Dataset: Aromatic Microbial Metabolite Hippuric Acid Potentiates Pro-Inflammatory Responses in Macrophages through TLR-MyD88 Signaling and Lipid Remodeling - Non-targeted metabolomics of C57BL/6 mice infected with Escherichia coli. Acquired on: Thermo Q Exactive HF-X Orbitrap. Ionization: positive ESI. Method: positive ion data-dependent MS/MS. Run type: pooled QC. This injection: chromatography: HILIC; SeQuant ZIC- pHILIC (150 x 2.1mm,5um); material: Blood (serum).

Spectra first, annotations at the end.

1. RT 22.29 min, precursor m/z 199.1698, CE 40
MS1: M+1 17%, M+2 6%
55.0547 13 C4H7+
57.0706 6 C4H9+
69.0702 100 C5H9+
74.0966 8
81.0703 6 C6H9+
111.0447 6
111.1171 68 C8H15+ loss of C4H8O2
116.9624 13
128.9963 14
143.0858 5
145.0281 10
158.1542 10
190.0298 6
190.0494 20
2. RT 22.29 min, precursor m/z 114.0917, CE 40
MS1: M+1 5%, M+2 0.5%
55.0547 24 C4H7+ loss of C2H5NO
69.0703 19 C5H9+ loss of CH3NO
72.0812 66 C4H10N+ loss of C2H2O
75.9759 13
80.0576 13
97.0848 13
98.0602 100 C5H8NO+ loss of CH4
3. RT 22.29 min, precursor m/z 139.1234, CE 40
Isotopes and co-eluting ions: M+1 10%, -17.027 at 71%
98.0964 6 C6H12N+ loss of C2H3N
111.0921 13 C6H11N2+ loss of C2H4
116.9862 6
125.1255 5
139.1232 100 precursor
4. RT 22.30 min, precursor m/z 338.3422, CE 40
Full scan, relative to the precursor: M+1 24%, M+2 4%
55.0547 16 C4H7+
57.0703 25 C4H9+
67.0545 10 C5H7+
69.0702 32 C5H9+
71.0857 12 C5H11+
81.0703 14 C6H9+
83.0857 27 C6H11+
95.0859 13 C7H11+
97.1014 18 C7H13+
109.1011 11 C8H13+
135.1172 9 C10H15+
303.3050 13 C22H39+ loss of H2O + NH3
321.3156 22 C22H41O+ loss of NH3
338.3425 100 precursor
5. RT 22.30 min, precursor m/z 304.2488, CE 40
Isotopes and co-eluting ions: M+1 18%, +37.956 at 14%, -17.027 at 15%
58.0655 9
69.0701 77 C5H9+
91.0544 30 C7H7+
111.1172 100 C8H15+
164.0296 7
199.1704 31 C12H23O2+

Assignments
1 (199.1698): Composition C12H23O2+; not identified further.
2 (114.0917): Likely formula C6H11NO ([M+H]+, ion C6H12NO+).
Candidates, with the chance of each: Caprolactam, OC1=NCCCCC1 as [M+H]+, p=0.29; beta-Homovaline, CC(C)C(N)CC(=O)O as [M+H-H2O]+, p=0.07; something else, p=0.64
3 (139.1234): Composition C8H15N2+; not identified further.
4 (338.3422): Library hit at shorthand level: FA 22:1 amide | C22H43NO | [M+H]+. Compound class: fatty acid amide.
5 (304.2488): Composition C16H34NO4+; not identified further. Likely class: Carboxylic acids and derivatives.
